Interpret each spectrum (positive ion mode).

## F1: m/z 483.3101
95.086 <294>, 105.070 <207>, 107.086 <281> [C8H11+], 109.101 <224>, 119.086 <349> [C9H11+], 121.101 <291> [C9H13+]
131.086 <199> [C10H11+], 133.101 <293> [C10H13+], 135.117 <189> [C10H15+], 145.101 <340> [C11H13+], 147.117 <306> [C11H15+], 159.117 <288> [C12H15+]
161.133 <222> [C12H17+], 171.117 <187> [C13H15+], 173.132 <529> [C13H17+], 175.148 <623> [C13H19+], 185.132 <270> [C14H17+], 187.148 <998> [C14H19+]
191.143 <367>, 199.148 <646> [C15H19+], 201.164 <897> [C15H21+], 203.179 <165> [C15H23+], 213.163 <202> [C16H21+], 219.138 <239> [C14H19O2+]
227.179 <216> [C17H23+], 235.132 <217>, 245.154 <335> [C16H21O2+], 247.168 <149> [C16H23O2+], 307.241 <218>, 353.247 <196> [C24H33O2+ loss of C6H10O3]
391.300 <459>, 409.310 <158>, 419.294 <755> [C29H39O2+ loss of CH2O2 + H2O], 437.304 <999> [C29H41O3+ loss of CH2O2], 465.299 <249> [C30H41O4+ loss of H2O], 483.310 <405> [C30H43O5+ precursor]
What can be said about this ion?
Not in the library, but it fragments like Dysolenticin B (CC(C)=CC1C=C(C2CCC3(C)C4=CCC5C(C)(C)C(=O)CCC5(C)C4CCC23C)C(=O)O1) offset by +31.9898 = +O2. Ion C30H43O5+, neutral C30H42O5. The formula is firmer than the structure. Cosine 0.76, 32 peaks. RT 331 s.

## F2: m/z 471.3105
93.070 <133> [C7H9+], 95.086 <94> [C7H11+], 99.081 <137> [C6H11O+], 107.085 <257> [C8H11+], 119.085 <158> [C9H11+], 133.101 <112> [C10H13+]
145.100 <127> [C11H13+], 147.116 <233> [C11H15+], 149.133 <90> [C11H17+], 157.101 <108> [C12H13+], 159.116 <133> [C12H15+], 161.132 <160> [C12H17+]
171.116 <199> [C13H15+], 173.132 <306> [C13H17+], 175.148 <111> [C13H19+], 183.116 <112> [C14H15+], 185.131 <135>, 187.147 <175> [C14H19+]
197.133 <125> [C15H17+], 199.148 <153> [C15H19+], 201.162 <89>, 211.149 <110>, 213.162 <107>, 285.183 <102>
309.201 <99>, 313.178 <199>, 317.228 <93>, 331.191 <503> [C20H27O4+ loss of C9H16O], 381.240 <133>, 399.252 <999> [C25H35O4+ loss of C4H8O]
407.292 <175>, 425.302 <140>, 427.228 <171>, 435.287 <180>, 453.299 <325> [C29H41O4+ loss of H2O], 471.308 <417> [C29H43O5+ precursor]
Best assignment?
Ion formula C29H43O5+; adduct and structure open. RT 342 s.

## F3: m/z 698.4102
163.148 <53> [C12H19+], 173.132 <136> [C13H17+], 175.148 <119> [C13H19+], 177.127 <50> [C12H17O+], 177.164 <62> [C13H21+], 185.132 <83> [C14H17+]
187.148 <208> [C14H19+], 189.163 <77> [C14H21+], 191.143 <134> [C13H19O+], 199.149 <70> [C15H19+], 201.163 <158> [C15H21+], 203.143 <55> [C14H19O+]
203.179 <85> [C15H23+], 205.158 <65> [C14H21O+], 217.158 <47> [C15H21O+], 245.153 <73> [C16H21O2+], 247.169 <103> [C16H23O2+], 249.148 <371> [C15H21O3+]
259.169 <107> [C17H23O2+], 263.164 <62> [C16H23O3+], 273.185 <47> [C18H25O2+], 353.246 <49>, 371.257 <156> [C24H35O3+], 373.289 <46> [C28H37+]
381.279 <61> [C26H37O2+], 391.299 <287>, 393.314 <68>, 409.311 <352> [C28H41O2+], 419.294 <255>, 427.284 <59> [C27H39O4+]
437.305 <679>, 439.321 <60> [C29H43O3+], 455.315 <999> [C29H43O4+], 473.326 <369> [C29H45O5+], 483.311 <119>, 501.321 <192> [C30H45O6+ loss of C6H15NO6]
What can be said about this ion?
Likely formula C36H56O12 ([M+NH4]+, ion C36H60NO12+). RT 327 s.
Chance of each structure for C36H56O12 [M+NH4]+: Suavissimoside R1, CC1CCC2(C(=O)OC3OC(CO)C(O)C(O)C3O)CCC3(C)C(=CCC4C5(C)CC(O)C(O)C(C)(C(=O)O)C5CCC43C)C2C1(C)O (0.09) | CC1(C)CCC2(C(=O)OC3OC(CO)C(O)C(O)C3O)CCC3(C)C(=CCC4C5(C)CC(O)C(O)C(C)(OC=O)C5CCC43C)C2C1O (0.04) | none of these (0.87)

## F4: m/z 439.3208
83.050 <206> [C5H7O+], 95.049 <52> [C6H7O+], 95.086 <58> [C7H11+], 107.086 <90> [C8H11+], 125.096 <54> [C8H13O+], 135.117 <75> [C10H15+]
147.116 <62>, 149.133 <89> [C11H17+], 151.112 <70> [C10H15O+], 163.148 <54> [C12H19+], 173.132 <90> [C13H17+], 175.148 <55> [C13H19+]
189.165 <65> [C14H21+], 199.147 <71> [C15H19+], 201.165 <92> [C15H21+], 203.179 <45> [C15H23+], 215.179 <158> [C16H23+], 227.179 <183> [C17H23+]
229.195 <67> [C17H25+], 233.093 <50>, 239.180 <102> [C18H23+], 241.195 <67> [C18H25+ loss of C11H18O3], 243.208 <54>, 255.180 <55>
261.185 <376> [C17H25O2+ loss of C12H18O], 273.185 <817> [C18H25O2+ loss of C11H18O], 280.956 <53>, 287.201 <234> [C19H27O2+ loss of C10H16O], 335.273 <98> [C25H35+ loss of C4H8O3], 375.304 <122>
381.279 <200> [C26H37O2+ loss of C3H6O], 393.315 <999> [C28H41O+ loss of CH2O2], 421.308 <127>, 439.321 <420> [C29H43O3+ precursor]
Identity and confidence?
Ion formula C29H43O3+; adduct and structure open. RT 321 s.

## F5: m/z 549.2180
62.082 <47>, 81.034 <105> [C5H5O+], 81.070 <148> [C6H9+], 95.013 <59> [C5H3O2+], 105.070 <114> [C8H9+], 107.086 <58> [C8H11+]
109.029 <155> [C6H5O2+], 119.086 <56> [C9H11+], 121.102 <187> [C9H13+], 123.117 <225> [C9H15+], 127.039 <256> [C6H7O3+], 141.018 <93> [C6H5O4+]
147.117 <922> [C11H15+], 165.127 <999> [C11H17O+], 175.112 <101> [C12H15O+], 177.039 <85> [C6H9O6+], 183.138 <243> [C11H19O2+], 193.123 <237> [C12H17O2+]
211.133 <119> [C12H19O3+], 229.144 <590> [C12H21O4+], 319.152 <77>, 337.165 <361> [C18H25O6+], 337.357 <65>, 355.175 <266> [C18H27O7+ loss of C6H10O7]
369.153 <95>
What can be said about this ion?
Tentative composition C24H37O14+. RT 322 s.

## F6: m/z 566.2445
69.034 <43> [C4H5O+], 81.034 <70> [C5H5O+], 81.071 <122> [C6H9+], 85.029 <44> [C4H5O2+], 86.091 <32>, 95.013 <39>
97.029 <37>, 105.071 <59> [C8H9+], 109.029 <106> [C6H5O2+], 121.101 <78> [C9H13+], 123.117 <136> [C9H15+], 125.097 <41> [C8H13O+]
127.039 <246> [C6H7O3+], 141.019 <67> [C6H5O4+], 147.117 <601> [C11H15+], 165.127 <874> [C11H17O+], 166.004 <39>, 175.112 <67> [C12H15O+]
177.039 <111> [C6H9O6+], 183.138 <270> [C11H19O2+], 193.123 <281> [C12H17O2+], 198.252 <36>, 211.083 <39>, 211.133 <141> [C12H19O3+]
224.178 <41>, 229.143 <999> [C12H21O4+], 305.799 <35>, 319.154 <68>, 319.218 <48>, 337.164 <463> [C18H25O6+]
355.175 <470> [C18H27O7+], 369.154 <157> [C18H25O8+ loss of C6H15NO6], 373.185 <63> [C18H29O8+ loss of C6H11NO6], 446.134 <42>, 492.767 <35>
Annotation?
Tentative composition C24H40NO14+. RT 322 s.

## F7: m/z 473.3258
95.086 <288> [C7H11+], 107.086 <313> [C8H11+], 109.101 <251> [C8H13+], 119.086 <531> [C9H11+], 121.101 <363> [C9H13+], 133.101 <306> [C10H13+]
135.116 <202> [C10H15+], 145.101 <249> [C11H13+], 147.117 <368> [C11H15+], 159.117 <269> [C12H15+], 161.132 <356> [C12H17+], 163.147 <183> [C12H19+]
173.133 <389> [C13H17+], 175.148 <356> [C13H19+], 177.164 <184> [C13H21+], 185.132 <308> [C14H17+], 187.148 <999> [C14H19+], 189.164 <169> [C14H21+]
191.143 <319> [C13H19O+], 199.148 <443> [C15H19+], 201.164 <692> [C15H21+], 203.143 <410> [C14H19O+], 205.159 <456> [C14H21O+], 213.164 <277> [C16H21+]
215.144 <185>, 217.159 <200> [C15H21O+], 245.153 <232>, 249.148 <508>, 259.169 <302>, 311.219 <603>
373.288 <186>, 391.299 <741> [C28H39O+ loss of CH6O4], 409.310 <968> [C28H41O2+ loss of CH2O2 + H2O], 419.294 <310>, 437.305 <394> [C29H41O3+ loss of 2 H2O], 455.315 <335> [C29H43O4+ loss of H2O]
Which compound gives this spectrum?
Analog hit: a known compound | C=C(C)C1CCC2(C(=O)O)CCC3(C)C(CCC4C5(C)CCC(=O)C(C)(C)C5C(O)CC43C)C12 | [M+H]+ | delta +1.9793 | +O -CH2. That gives C29H44O5 ([M+H]+). The formula is firmer than the structure. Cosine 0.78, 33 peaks. Possibly an in-source product of F3. RT 330 s.

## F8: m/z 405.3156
95.086 <65> [C7H11+], 107.086 <54> [C8H11+], 109.101 <52> [C8H13+], 119.086 <38> [C9H11+], 121.101 <55> [C9H13+], 123.117 <29> [C9H15+]
145.101 <72> [C11H13+], 147.117 <45> [C11H15+], 158.997 <117>, 159.117 <49> [C12H15+], 161.132 <31> [C12H17+], 163.148 <31> [C12H19+]
171.117 <43> [C13H15+], 173.133 <98> [C13H17+], 175.148 <39> [C13H19+], 177.007 <91>, 177.164 <31> [C13H21+], 183.117 <37> [C14H15+]
185.132 <122> [C14H17+], 187.148 <307> [C14H19+], 189.164 <42> [C14H21+], 197.132 <59> [C15H17+], 199.148 <144> [C15H19+], 201.164 <104> [C15H21+]
205.159 <56> [C14H21O+], 209.132 <58> [C16H17+ loss of C13H24O], 211.148 <68> [C16H19+ loss of C13H22O], 213.163 <73> [C16H21+ loss of C13H20O], 219.018 <43>, 225.163 <33> [C17H21+ loss of C12H20O]
253.195 <35> [C19H25+ loss of C10H16O], 265.194 <36> [C20H25+ loss of C9H16O], 267.210 <39> [C20H27+ loss of C9H14O], 279.161 <50>, 387.303 <92>, 405.315 <999> [C29H41O+ precursor]
Annotation?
Tentative composition C29H41O+. RT 345 s.

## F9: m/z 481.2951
95.086 <145> [C7H11+], 105.070 <117> [C8H9+], 107.086 <160> [C8H11+], 109.101 <119> [C8H13+], 119.086 <264> [C9H11+], 121.101 <183> [C9H13+]
131.086 <144> [C10H11+], 133.101 <153> [C10H13+], 135.117 <98> [C10H15+], 145.101 <262> [C11H13+], 147.117 <190> [C11H15+], 159.117 <236> [C12H15+]
161.132 <155> [C12H17+], 171.117 <169> [C13H15+], 173.132 <334> [C13H17+], 175.148 <159> [C13H19+], 185.132 <452> [C14H17+], 187.148 <457> [C14H19+]
189.128 <141> [C13H17O+], 197.132 <228> [C15H17+], 199.148 <806> [C15H19+], 201.163 <481> [C15H21+], 203.143 <348> [C14H19O+], 209.132 <95> [C16H17+]
211.147 <91> [C16H19+], 213.164 <210> [C16H21+], 219.137 <113>, 231.138 <131> [C15H19O2+], 245.154 <188> [C16H21O2+], 259.170 <94> [C17H23O2+]
371.273 <102> [C28H35+ loss of C2H6O5], 389.284 <272> [C28H37O+ loss of C2H4O4], 417.278 <285> [C29H37O2+ loss of CH2O2 + H2O], 435.289 <999> [C29H39O3+ loss of CH2O2], 463.286 <114> [C30H39O4+ loss of H2O], 481.295 <312> [C30H41O5+ precursor]
Identity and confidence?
Ion formula C30H41O5+; adduct and structure open. RT 340 s.

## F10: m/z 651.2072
123.044 <155> [C7H7O2+], 139.039 <482> [C7H7O3+], 147.044 <62> [C9H7O2+], 151.039 <43> [C8H7O3+], 151.104 <30>, 163.039 <90> [C9H7O3+]
165.055 <165> [C9H9O3+], 181.050 <162> [C9H9O4+], 181.086 <39>, 193.086 <999> [C11H13O3+], 205.086 <108> [C12H13O3+], 223.096 <63> [C12H15O4+]
291.087 <61> [C15H15O6+], 303.086 <184> [C16H15O6+], 319.081 <142> [C16H15O7+], 327.118 <41>, 337.386 <41>, 343.116 <42>
345.133 <426> [C19H21O6+], 361.127 <329>
Best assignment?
Likely formula C34H34O13 ([M+H]+, ion C34H35O13+). RT 342 s.

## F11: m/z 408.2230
81.034 <34>, 81.070 <107> [C6H9+], 85.029 <47> [C4H5O2+], 105.070 <43> [C8H9+], 107.086 <36>, 109.029 <61> [C6H5O2+]
121.101 <59> [C9H13+], 123.117 <129> [C9H15+], 127.039 <125> [C6H7O3+], 145.049 <35>, 147.117 <541> [C11H15+], 165.127 <761> [C11H17O+]
183.138 <249> [C11H19O2+], 193.122 <131> [C12H17O2+], 211.133 <120> [C12H19O3+ loss of C6H15NO6], 229.143 <999> [C12H21O4+ loss of C6H13NO5], 319.154 <38>, 337.164 <161> [C18H25O6+ loss of H9NO3]
355.175 <236> [C18H27O7+ loss of 2 H2O + NH3], 373.186 <42> [C18H29O8+ loss of H2O + NH3]
What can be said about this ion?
Likely formula C18H30O9 ([M+NH4]+, ion C18H34NO9+). RT 320 s.

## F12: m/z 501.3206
95.086 <192> [C7H11+], 107.086 <193> [C8H11+], 119.085 <267> [C9H11+], 121.101 <155> [C9H13+], 131.086 <183> [C10H11+], 133.101 <213> [C10H13+]
135.117 <169> [C10H15+], 145.101 <229> [C11H13+], 147.117 <408> [C11H15+], 159.116 <168> [C12H15+], 161.133 <222> [C12H17+], 163.148 <131> [C12H19+]
173.132 <446> [C13H17+], 175.148 <547> [C13H19+], 185.133 <236> [C14H17+], 187.148 <932> [C14H19+], 189.128 <133>, 189.163 <218> [C14H21+]
191.143 <481> [C13H19O+], 199.148 <379> [C15H19+], 201.164 <999> [C15H21+], 203.143 <210>, 213.163 <223> [C16H21+], 219.174 <204> [C15H23O+]
235.133 <170>, 245.154 <174> [C16H21O2+], 249.148 <307>, 353.248 <171>, 373.289 <130>, 391.299 <667> [C28H39O+ loss of C2H6O5]
393.312 <174>, 409.311 <220>, 419.293 <396>, 437.305 <834> [C29H41O3+ loss of CH2O2 + H2O], 455.317 <296>, 483.311 <170> [C30H43O5+ loss of H2O]
Annotation?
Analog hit: ilexgeninA | CC1CCC2(C(=O)O)CCC3(C)C(=CCC4C5(C)CCC(O)C(C)(C(=O)O)C5CCC43C)C2C1(C)O | [M+H]+ | delta -2.0157 | -H2. So [M+H]+ of C30H44O6. The link is tentative. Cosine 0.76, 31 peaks. RT 330 s.

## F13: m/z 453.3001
81.070 <89> [C6H9+], 93.070 <70> [C7H9+], 95.086 <307> [C7H11+], 105.070 <115> [C8H9+], 107.086 <122> [C8H11+], 109.101 <91> [C8H13+]
119.086 <209> [C9H11+], 121.101 <185> [C9H13+], 131.085 <78> [C10H11+], 133.101 <172> [C10H13+], 135.117 <123> [C10H15+], 145.101 <185> [C11H13+]
147.117 <153> [C11H15+], 149.132 <161> [C11H17+], 159.117 <226> [C12H15+], 161.096 <59> [C11H13O+], 161.132 <350> [C12H17+], 163.148 <178> [C12H19+]
171.116 <96> [C13H15+], 173.132 <292> [C13H17+], 175.111 <70> [C12H15O+], 175.148 <236> [C13H19+], 183.117 <63> [C14H15+], 185.132 <171> [C14H17+]
187.148 <579> [C14H19+], 189.127 <279> [C13H17O+], 189.164 <204> [C14H21+], 199.147 <156> [C15H19+], 201.164 <477> [C15H21+], 203.144 <83> [C14H19O+]
203.179 <93> [C15H23+], 205.122 <59> [C13H17O2+], 213.163 <84> [C16H21+], 407.287 <148>, 435.291 <134>, 453.299 <999> [C29H41O4+ precursor]
Best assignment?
Ion formula C29H41O4+; adduct and structure open. RT 341 s.

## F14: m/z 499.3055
95.086 <188> [C7H11+], 119.086 <394> [C9H11+], 133.101 <191> [C10H13+], 145.101 <300> [C11H13+], 147.117 <211> [C11H15+], 159.117 <298> [C12H15+]
161.133 <321> [C12H17+], 163.148 <206> [C12H19+], 171.117 <201> [C13H15+], 173.133 <583> [C13H17+], 175.148 <474> [C13H19+], 177.164 <205> [C13H21+]
185.133 <204> [C14H17+], 187.148 <521> [C14H19+], 189.127 <793> [C13H17O+], 189.163 <153> [C14H21+], 191.143 <225> [C13H19O+], 199.148 <300> [C15H19+]
201.164 <999> [C15H21+], 203.106 <172> [C13H15O2+], 205.123 <158> [C13H17O2+], 213.164 <179> [C16H21+], 245.154 <193> [C16H21O2+], 247.169 <251> [C16H23O2+]
251.127 <343> [C14H19O4+], 387.270 <157>, 389.283 <160>, 405.278 <239> [C28H37O2+ loss of C2H6O4], 417.279 <302> [C29H37O2+ loss of CH6O4], 435.289 <623> [C29H39O3+ loss of CH2O2 + H2O]
437.305 <245> [C29H41O3+ loss of CH2O3], 451.286 <417>, 453.299 <958>, 463.287 <185>, 481.296 <331> [C30H41O5+ loss of H2O], 499.304 <314> [C30H43O6+ precursor]
Annotation?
Ion formula C30H43O6+; adduct and structure open. RT 335 s.

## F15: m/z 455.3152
95.086 <114> [C7H11+], 107.086 <111> [C8H11+], 109.102 <161> [C8H13+], 119.086 <151> [C9H11+], 121.101 <150> [C9H13+], 133.101 <109> [C10H13+]
137.096 <76> [C9H13O+], 145.101 <77> [C11H13+], 149.133 <80> [C11H17+], 161.132 <237> [C12H17+], 163.148 <114> [C12H19+], 173.133 <249> [C13H17+]
175.148 <159> [C13H19+], 177.164 <82> [C13H21+], 185.132 <138> [C14H17+], 187.148 <259> [C14H19+], 189.164 <125> [C14H21+], 191.143 <151> [C13H19O+]
199.148 <147> [C15H19+], 201.164 <285> [C15H21+], 203.143 <107> [C14H19O+], 213.164 <115> [C16H21+], 217.159 <87> [C15H21O+], 245.154 <91> [C16H21O2+]
253.195 <171> [C19H25+], 259.169 <157> [C17H23O2+ loss of C12H20O2], 273.185 <137> [C18H25O2+ loss of C11H18O2], 285.186 <80> [C19H25O2+ loss of C10H18O2], 299.201 <231> [C20H27O2+ loss of C9H16O2], 373.288 <118> [C28H37+ loss of CH6O4]
391.299 <496> [C28H39O+ loss of CH2O2 + H2O], 409.310 <727> [C28H41O2+ loss of CH2O2], 413.269 <121> [C26H37O4+ loss of C3H6], 419.295 <222> [C29H39O2+ loss of 2 H2O], 437.304 <303>, 455.316 <999> [C29H43O4+ precursor]
Best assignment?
Ion formula C29H43O4+; adduct and structure open. May be an in-source fragment. RT 328 s.

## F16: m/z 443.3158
201.164 <33>, 213.164 <31>, 215.179 <302> [C16H23+], 227.180 <62> [C17H23+], 229.195 <39>, 261.185 <999> [C17H25O2+ loss of C11H18O2]
273.185 <223> [C18H25O2+ loss of C10H18O2], 281.171 <78>, 287.200 <49> [C19H27O2+ loss of C9H16O2], 361.288 <86> [C27H37+ loss of CH6O4], 379.300 <189> [C27H39O+ loss of CH2O2 + H2O], 397.310 <326> [C27H41O2+ loss of CH2O2]
407.296 <87>, 425.303 <31>, 443.315 <100> [C28H43O4+ precursor]
What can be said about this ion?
Ion formula C28H43O4+; adduct and structure open. May be an in-source fragment. RT 322 s.

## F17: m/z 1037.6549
163.148 <74> [C12H19+], 173.133 <108> [C13H17+], 175.148 <158> [C13H19+], 177.128 <41> [C12H17O+], 177.164 <40>, 185.132 <60> [C14H17+]
187.148 <159> [C14H19+], 189.163 <51> [C14H21+], 191.143 <107> [C13H19O+], 199.148 <53> [C15H19+], 201.164 <107> [C15H21+], 203.179 <89> [C15H23+]
205.159 <67> [C14H21O+], 213.163 <46> [C16H21+], 245.154 <41> [C16H21O2+], 247.170 <79> [C16H23O2+], 249.148 <154> [C15H21O3+], 259.169 <90> [C17H23O2+]
371.258 <54> [C24H35O3+], 375.305 <43> [C28H39+], 391.299 <248> [C28H39O+], 393.315 <84> [C28H41O+], 409.310 <277> [C28H41O2+], 411.327 <47> [C28H43O2+]
419.293 <172>, 421.311 <40> [C29H41O2+], 427.321 <39>, 437.305 <545> [C29H41O3+], 439.320 <80> [C29H43O3+], 455.315 <999> [C29H43O4+]
457.333 <55>, 465.298 <58>, 473.326 <427> [C29H45O5+], 483.310 <145> [C30H43O5+], 501.320 <279> [C30H45O6+], 519.332 <39>
Identity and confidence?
Ion formula C60H93O14+; adduct and structure open. RT 327 s.

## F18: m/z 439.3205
93.070 <81>, 95.086 <220> [C7H11+], 99.081 <113>, 105.070 <109>, 107.086 <246> [C8H11+], 109.102 <97> [C8H13+]
119.086 <200> [C9H11+], 121.101 <160> [C9H13+], 131.086 <109> [C10H11+], 133.101 <167> [C10H13+], 135.117 <113> [C10H15+], 145.101 <218> [C11H13+]
147.117 <258> [C11H15+], 149.132 <108> [C11H17+], 159.117 <180> [C12H15+], 161.132 <157> [C12H17+], 163.148 <183> [C12H19+], 173.132 <415> [C13H17+]
175.148 <291> [C13H19+], 177.164 <165> [C13H21+], 185.132 <117> [C14H17+], 187.148 <545> [C14H19+], 189.164 <217> [C14H21+], 199.148 <330> [C15H19+]
201.164 <509> [C15H21+], 203.180 <85> [C15H23+], 213.164 <182> [C16H21+], 227.179 <107> [C17H23+], 245.154 <93>, 259.169 <87>
273.185 <94>, 367.262 <194>, 375.304 <154> [C28H39+ loss of CH2O2 + H2O], 393.315 <601> [C28H41O+ loss of CH2O2], 421.310 <397> [C29H41O2+ loss of H2O], 439.321 <999> [C29H43O3+ precursor]
Best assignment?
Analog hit: Dysolenticin B | CC(C)=CC1C=C(C2CCC3(C)C4=CCC5C(C)(C)C(=O)CCC5(C)C4CCC23C)C(=O)O1 | [M+H]+ | delta -12.0000 | -C. Likely C29H42O3, observed as [M+H]+. The link is tentative. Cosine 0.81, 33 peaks. RT 349 s.

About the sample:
Species: Quercus suber
Mass spectrometer: Orbitrap Fusion
This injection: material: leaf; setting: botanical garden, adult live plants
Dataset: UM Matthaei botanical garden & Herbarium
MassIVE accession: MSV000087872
